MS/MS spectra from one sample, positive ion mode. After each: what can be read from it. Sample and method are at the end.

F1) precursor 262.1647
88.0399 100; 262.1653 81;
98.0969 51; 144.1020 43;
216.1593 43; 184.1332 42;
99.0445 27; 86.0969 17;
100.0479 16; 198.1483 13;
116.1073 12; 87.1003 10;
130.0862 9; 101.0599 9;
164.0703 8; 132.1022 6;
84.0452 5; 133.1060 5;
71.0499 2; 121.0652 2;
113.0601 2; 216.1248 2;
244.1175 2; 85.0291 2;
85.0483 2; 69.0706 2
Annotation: Ion C12H24NO5+, likely [M+H]+ of C12H23NO5; structure open. Likely class: Carboxylic acids and derivatives. Energy setting: 27.5.
Peaks: m/z 84.0452 C4H6NO+ (C8H18O4 lost); m/z 86.0969 C5H12N+ (C7H12O5 lost); m/z 88.0399 C3H6NO2+ (C9H18O3 lost); m/z 98.0969 C6H12N+ (C6H12O5 lost); m/z 99.0445 C5H7O2+ (C7H17NO3 lost); m/z 101.0599 C5H9O2+ (C7H15NO3 lost); m/z 116.1073 C6H14NO+ (C6H10O4 lost); m/z 130.0862 C6H12NO2+ (C6H12O3 lost); m/z 132.1022 C6H14NO2+ (C6H10O3 lost); m/z 144.1020 C7H14NO2+ (C5H10O3 lost); m/z 164.0703 C9H10NO2+ (C3H14O3 lost); m/z 184.1332 C10H18NO2+ (C2H6O3 lost); m/z 198.1483 C11H20NO2+ (CH2O2 + H2O lost); m/z 216.1593 C11H22NO3+ (CH2O2 lost); m/z 262.1653 C12H24NO5+ (precursor)

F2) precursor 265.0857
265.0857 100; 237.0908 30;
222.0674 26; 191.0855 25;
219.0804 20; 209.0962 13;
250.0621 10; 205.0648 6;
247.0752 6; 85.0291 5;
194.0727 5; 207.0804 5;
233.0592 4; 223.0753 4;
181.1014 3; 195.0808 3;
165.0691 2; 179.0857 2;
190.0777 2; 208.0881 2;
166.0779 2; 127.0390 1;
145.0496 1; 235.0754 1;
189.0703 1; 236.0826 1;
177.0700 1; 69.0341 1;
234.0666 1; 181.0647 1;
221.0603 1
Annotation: Ion formula C17H13O3+; adduct and structure open. Energy setting: 27.5.
Peaks: m/z 85.0291 C4H5O2+ (C13H8O lost); m/z 127.0390 C6H7O3+ (C11H6 lost); m/z 165.0691 C13H9+ (C4H4O3 lost); m/z 177.0700 C14H9+ (C3H4O3 lost); m/z 179.0857 C14H11+ (C3H2O3 lost); m/z 181.1014 C14H13+ (C3O3 lost); m/z 189.0703 C15H9+ (C2H4O3 lost); m/z 191.0855 C15H11+ (C2H2O3 lost); m/z 194.0727 C14H10O+•; m/z 195.0808 C14H11O+ (C3H2O2 lost); m/z 205.0648 C15H9O+ (C2H4O2 lost); m/z 207.0804 C15H11O+ (C2H2O2 lost); m/z 209.0962 C15H13O+ (C2O2 lost); m/z 219.0804 C16H11O+ (CH2O2 lost); m/z 222.0674 C15H10O2+•; m/z 223.0753 C15H11O2+ (C2H2O lost); m/z 233.0592 C16H9O2+ (CH4O lost); m/z 235.0754 C16H11O2+ (CH2O lost); m/z 237.0908 C16H13O2+ (CO lost); m/z 247.0752 C17H11O2+ (H2O lost); m/z 250.0621 C16H10O3+•; m/z 265.0857 C17H13O3+ (precursor)

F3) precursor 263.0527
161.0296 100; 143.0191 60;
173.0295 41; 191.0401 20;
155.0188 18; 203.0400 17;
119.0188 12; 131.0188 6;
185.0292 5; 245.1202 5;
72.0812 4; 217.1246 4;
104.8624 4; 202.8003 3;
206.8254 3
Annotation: Unassigned. Energy setting: 27.5.

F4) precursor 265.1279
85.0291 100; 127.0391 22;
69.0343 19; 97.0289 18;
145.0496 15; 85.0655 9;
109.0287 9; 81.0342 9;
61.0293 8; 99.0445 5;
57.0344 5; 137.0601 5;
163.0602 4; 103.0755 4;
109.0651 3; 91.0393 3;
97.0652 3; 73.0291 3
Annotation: Ion C11H21O7+, likely [M+H]+ of C11H20O7; structure open. Energy setting: 27.5.
Peaks: m/z 57.0344 C3H5O+; m/z 61.0293 C2H5O2+; m/z 69.0343 C4H5O+ (C7H16O6 lost); m/z 81.0342 C5H5O+ (C6H16O6 lost); m/z 85.0291 C4H5O2+ (C7H16O5 lost); m/z 85.0655 C5H9O+ (C6H12O6 lost); m/z 97.0289 C5H5O2+ (C6H16O5 lost); m/z 99.0445 C5H7O2+ (C6H14O5 lost); m/z 109.0287 C6H5O2+ (C5H16O5 lost); m/z 127.0391 C6H7O3+ (C5H14O4 lost); m/z 137.0601 C8H9O2+ (C3H12O5 lost); m/z 145.0496 C6H9O4+ (C5H12O3 lost); m/z 163.0602 C6H11O5+ (C5H10O2 lost)

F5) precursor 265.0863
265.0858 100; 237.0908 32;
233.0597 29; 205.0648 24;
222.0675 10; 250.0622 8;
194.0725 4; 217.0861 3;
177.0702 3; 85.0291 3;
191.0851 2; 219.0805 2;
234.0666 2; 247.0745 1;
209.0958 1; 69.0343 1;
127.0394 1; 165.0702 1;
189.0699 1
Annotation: Ion formula C17H13O3+; adduct and structure open. Energy setting: 27.5.
Peaks: m/z 85.0291 C4H5O2+ (C13H8O lost); m/z 177.0702 C14H9+ (C3H4O3 lost); m/z 191.0851 C15H11+ (C2H2O3 lost); m/z 194.0725 C14H10O+•; m/z 205.0648 C15H9O+ (C2H4O2 lost); m/z 219.0805 C16H11O+ (CH2O2 lost); m/z 222.0675 C15H10O2+•; m/z 233.0597 C16H9O2+ (CH4O lost); m/z 237.0908 C16H13O2+ (CO lost); m/z 250.0622 C16H10O3+•; m/z 265.0858 C17H13O3+ (precursor)

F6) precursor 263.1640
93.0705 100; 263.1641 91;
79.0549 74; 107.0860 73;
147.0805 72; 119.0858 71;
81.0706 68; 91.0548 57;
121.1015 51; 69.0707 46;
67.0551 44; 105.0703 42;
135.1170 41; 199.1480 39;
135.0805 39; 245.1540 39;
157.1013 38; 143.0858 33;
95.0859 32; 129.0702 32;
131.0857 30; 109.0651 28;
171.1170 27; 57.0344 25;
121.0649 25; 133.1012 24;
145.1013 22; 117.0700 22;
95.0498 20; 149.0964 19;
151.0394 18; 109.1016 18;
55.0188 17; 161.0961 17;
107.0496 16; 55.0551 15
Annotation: Ion formula C16H23O3+; adduct and structure open. Energy setting: 27.5.
Peaks: m/z 55.0188 C3H3O+; m/z 55.0551 C4H7+; m/z 57.0344 C3H5O+; m/z 67.0551 C5H7+ (C11H16O3 lost); m/z 69.0707 C5H9+ (C11H14O3 lost); m/z 79.0549 C6H7+ (C10H16O3 lost); m/z 81.0706 C6H9+ (C10H14O3 lost); m/z 91.0548 C7H7+ (C9H16O3 lost); m/z 93.0705 C7H9+ (C9H14O3 lost); m/z 95.0498 C6H7O+ (C10H16O2 lost); m/z 95.0859 C7H11+ (C9H12O3 lost); m/z 105.0703 C8H9+ (C8H14O3 lost); m/z 107.0496 C7H7O+ (C9H16O2 lost); m/z 107.0860 C8H11+ (C8H12O3 lost); m/z 109.0651 C7H9O+ (C9H14O2 lost); m/z 109.1016 C8H13+ (C8H10O3 lost); m/z 117.0700 C9H9+ (C7H14O3 lost); m/z 119.0858 C9H11+ (C7H12O3 lost); m/z 121.0649 C8H9O+ (C8H14O2 lost); m/z 121.1015 C9H13+ (C7H10O3 lost); m/z 129.0702 C10H9+ (C6H14O3 lost); m/z 131.0857 C10H11+ (C6H12O3 lost); m/z 133.1012 C10H13+ (C6H10O3 lost); m/z 135.0805 C9H11O+ (C7H12O2 lost); m/z 135.1170 C10H15+ (C6H8O3 lost); m/z 143.0858 C11H11+ (C5H12O3 lost); m/z 145.1013 C11H13+ (C5H10O3 lost); m/z 147.0805 C10H11O+ (C6H12O2 lost); m/z 149.0964 C10H13O+ (C6H10O2 lost); m/z 151.0394 C8H7O3+ (C8H16 lost); m/z 157.1013 C12H13+ (C4H10O3 lost); m/z 161.0961 C11H13O+ (C5H10O2 lost); m/z 171.1170 C13H15+ (C3H8O3 lost); m/z 199.1480 C15H19+ (CH2O2 + H2O lost); m/z 245.1540 C16H21O2+ (H2O lost); m/z 263.1641 C16H23O3+ (precursor)

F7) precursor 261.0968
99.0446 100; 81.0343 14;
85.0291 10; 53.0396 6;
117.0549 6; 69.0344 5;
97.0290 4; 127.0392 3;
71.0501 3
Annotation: Level 3: related to the [M+H]+ ion of 2-methyl-3-[(2S,3R,4S,5S,6R)-3,4,5-trihydroxy-6-(hydroxymethyl)oxan-2-yl]oxypyran-4-one, Cc1occc(=O)c1OC1OC(CO)C(O)C(O)C1O, with -CO (-27.9949 Da). Formula C11H16O7, [M+H]+. Energy setting: 27.5.
Peaks: m/z 53.0396 C4H5+; m/z 69.0344 C4H5O+ (C7H12O6 lost); m/z 81.0343 C5H5O+ (C6H12O6 lost); m/z 85.0291 C4H5O2+ (C7H12O5 lost); m/z 97.0290 C5H5O2+ (C6H12O5 lost); m/z 99.0446 C5H7O2+ (C6H10O5 lost); m/z 117.0549 C5H9O3+ (C6H8O4 lost); m/z 127.0392 C6H7O3+ (C5H10O4 lost)

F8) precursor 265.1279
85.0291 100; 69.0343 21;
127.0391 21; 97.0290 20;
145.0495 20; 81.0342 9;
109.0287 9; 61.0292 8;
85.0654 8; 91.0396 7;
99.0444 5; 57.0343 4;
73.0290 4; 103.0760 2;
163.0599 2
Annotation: Ion C11H21O7+, likely [M+H]+ of C11H20O7; structure open. Energy setting: 27.5.
Peaks: m/z 57.0343 C3H5O+; m/z 61.0292 C2H5O2+; m/z 69.0343 C4H5O+ (C7H16O6 lost); m/z 73.0290 C3H5O2+ (C8H16O5 lost); m/z 81.0342 C5H5O+ (C6H16O6 lost); m/z 85.0291 C4H5O2+ (C7H16O5 lost); m/z 85.0654 C5H9O+ (C6H12O6 lost); m/z 91.0396 C3H7O3+ (C8H14O4 lost); m/z 97.0290 C5H5O2+ (C6H16O5 lost); m/z 99.0444 C5H7O2+ (C6H14O5 lost); m/z 109.0287 C6H5O2+ (C5H16O5 lost); m/z 127.0391 C6H7O3+ (C5H14O4 lost); m/z 145.0495 C6H9O4+ (C5H12O3 lost)

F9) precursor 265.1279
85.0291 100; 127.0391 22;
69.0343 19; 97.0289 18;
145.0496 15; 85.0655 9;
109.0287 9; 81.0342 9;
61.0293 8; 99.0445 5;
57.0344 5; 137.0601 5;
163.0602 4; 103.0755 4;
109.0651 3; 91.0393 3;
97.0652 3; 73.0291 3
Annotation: Ion C11H21O7+, likely [M+H]+ of C11H20O7; structure open. Energy setting: 27.5.
Peaks: m/z 57.0344 C3H5O+; m/z 61.0293 C2H5O2+; m/z 69.0343 C4H5O+ (C7H16O6 lost); m/z 81.0342 C5H5O+ (C6H16O6 lost); m/z 85.0291 C4H5O2+ (C7H16O5 lost); m/z 85.0655 C5H9O+ (C6H12O6 lost); m/z 97.0289 C5H5O2+ (C6H16O5 lost); m/z 99.0445 C5H7O2+ (C6H14O5 lost); m/z 109.0287 C6H5O2+ (C5H16O5 lost); m/z 127.0391 C6H7O3+ (C5H14O4 lost); m/z 137.0601 C8H9O2+ (C3H12O5 lost); m/z 145.0496 C6H9O4+ (C5H12O3 lost); m/z 163.0602 C6H11O5+ (C5H10O2 lost)

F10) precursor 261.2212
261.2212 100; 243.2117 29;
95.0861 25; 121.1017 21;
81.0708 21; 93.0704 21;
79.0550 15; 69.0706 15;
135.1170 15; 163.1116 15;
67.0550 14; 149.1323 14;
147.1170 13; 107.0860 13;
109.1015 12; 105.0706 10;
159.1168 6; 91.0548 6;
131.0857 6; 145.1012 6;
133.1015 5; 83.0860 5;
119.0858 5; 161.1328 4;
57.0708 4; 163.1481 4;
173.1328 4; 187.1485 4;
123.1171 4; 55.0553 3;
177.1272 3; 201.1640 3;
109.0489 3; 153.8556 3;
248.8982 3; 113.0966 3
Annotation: Ion formula C18H29O+; adduct and structure open. Likely class: Fatty Acyls. Energy setting: 27.5.
Peaks: m/z 57.0708 C4H9+; m/z 67.0550 C5H7+ (C13H22O lost); m/z 69.0706 C5H9+ (C13H20O lost); m/z 79.0550 C6H7+ (C12H22O lost); m/z 81.0708 C6H9+ (C12H20O lost); m/z 83.0860 C6H11+ (C12H18O lost); m/z 91.0548 C7H7+ (C11H22O lost); m/z 93.0704 C7H9+ (C11H20O lost); m/z 95.0861 C7H11+ (C11H18O lost); m/z 105.0706 C8H9+ (C10H20O lost); m/z 107.0860 C8H11+ (C10H18O lost); m/z 109.1015 C8H13+ (C10H16O lost); m/z 113.0966 C7H13O+ (C11H16 lost); m/z 119.0858 C9H11+ (C9H18O lost); m/z 121.1017 C9H13+ (C9H16O lost); m/z 123.1171 C9H15+ (C9H14O lost); m/z 131.0857 C10H11+ (C8H18O lost); m/z 133.1015 C10H13+ (C8H16O lost); m/z 135.1170 C10H15+ (C8H14O lost); m/z 145.1012 C11H13+ (C7H16O lost); m/z 147.1170 C11H15+ (C7H14O lost); m/z 149.1323 C11H17+ (C7H12O lost); m/z 159.1168 C12H15+ (C6H14O lost); m/z 161.1328 C12H17+ (C6H12O lost); m/z 163.1116 C11H15O+ (C7H14 lost); m/z 163.1481 C12H19+ (C6H10O lost); m/z 173.1328 C13H17+ (C5H12O lost); m/z 177.1272 C12H17O+ (C6H12 lost); m/z 187.1485 C14H19+ (C4H10O lost); m/z 201.1640 C15H21+ (C3H8O lost); m/z 243.2117 C18H27+ (H2O lost); m/z 261.2212 C18H29O+ (precursor)

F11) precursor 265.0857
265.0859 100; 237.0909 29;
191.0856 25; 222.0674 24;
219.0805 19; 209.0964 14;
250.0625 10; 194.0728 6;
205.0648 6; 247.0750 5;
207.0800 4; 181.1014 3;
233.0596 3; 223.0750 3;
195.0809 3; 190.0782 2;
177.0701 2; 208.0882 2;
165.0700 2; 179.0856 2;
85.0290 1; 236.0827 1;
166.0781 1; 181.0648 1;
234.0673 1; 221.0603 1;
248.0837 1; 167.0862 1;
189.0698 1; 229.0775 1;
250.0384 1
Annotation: Ion formula C17H13O3+; adduct and structure open. Energy setting: 27.5.
Peaks: m/z 85.0290 C4H5O2+ (C13H8O lost); m/z 165.0700 C13H9+ (C4H4O3 lost); m/z 177.0701 C14H9+ (C3H4O3 lost); m/z 179.0856 C14H11+ (C3H2O3 lost); m/z 181.0648 C13H9O+ (C4H4O2 lost); m/z 181.1014 C14H13+ (C3O3 lost); m/z 191.0856 C15H11+ (C2H2O3 lost); m/z 194.0728 C14H10O+•; m/z 195.0809 C14H11O+ (C3H2O2 lost); m/z 205.0648 C15H9O+ (C2H4O2 lost); m/z 207.0800 C15H11O+ (C2H2O2 lost); m/z 209.0964 C15H13O+ (C2O2 lost); m/z 219.0805 C16H11O+ (CH2O2 lost); m/z 222.0674 C15H10O2+•; m/z 223.0750 C15H11O2+ (C2H2O lost); m/z 233.0596 C16H9O2+ (CH4O lost); m/z 237.0909 C16H13O2+ (CO lost); m/z 247.0750 C17H11O2+ (H2O lost); m/z 250.0625 C16H10O3+•; m/z 265.0859 C17H13O3+ (precursor)

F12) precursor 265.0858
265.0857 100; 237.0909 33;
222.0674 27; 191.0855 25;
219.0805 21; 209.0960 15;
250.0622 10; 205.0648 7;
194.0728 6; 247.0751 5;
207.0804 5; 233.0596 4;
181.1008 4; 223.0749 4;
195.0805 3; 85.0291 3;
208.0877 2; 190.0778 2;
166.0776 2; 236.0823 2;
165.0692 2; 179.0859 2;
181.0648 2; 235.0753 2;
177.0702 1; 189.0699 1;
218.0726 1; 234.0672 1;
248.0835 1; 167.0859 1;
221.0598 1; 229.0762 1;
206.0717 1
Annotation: Ion formula C17H13O3+; adduct and structure open. Energy setting: 27.5.
Peaks: m/z 85.0291 C4H5O2+ (C13H8O lost); m/z 165.0692 C13H9+ (C4H4O3 lost); m/z 177.0702 C14H9+ (C3H4O3 lost); m/z 179.0859 C14H11+ (C3H2O3 lost); m/z 181.0648 C13H9O+ (C4H4O2 lost); m/z 181.1008 C14H13+ (C3O3 lost); m/z 191.0855 C15H11+ (C2H2O3 lost); m/z 194.0728 C14H10O+•; m/z 195.0805 C14H11O+ (C3H2O2 lost); m/z 205.0648 C15H9O+ (C2H4O2 lost); m/z 207.0804 C15H11O+ (C2H2O2 lost); m/z 209.0960 C15H13O+ (C2O2 lost); m/z 219.0805 C16H11O+ (CH2O2 lost); m/z 222.0674 C15H10O2+•; m/z 223.0749 C15H11O2+ (C2H2O lost); m/z 233.0596 C16H9O2+ (CH4O lost); m/z 235.0753 C16H11O2+ (CH2O lost); m/z 237.0909 C16H13O2+ (CO lost); m/z 247.0751 C17H11O2+ (H2O lost); m/z 250.0622 C16H10O3+•; m/z 265.0857 C17H13O3+ (precursor)

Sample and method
Species named by the depositors: Coptis chinensis
Instrument: Q Exactive
Study: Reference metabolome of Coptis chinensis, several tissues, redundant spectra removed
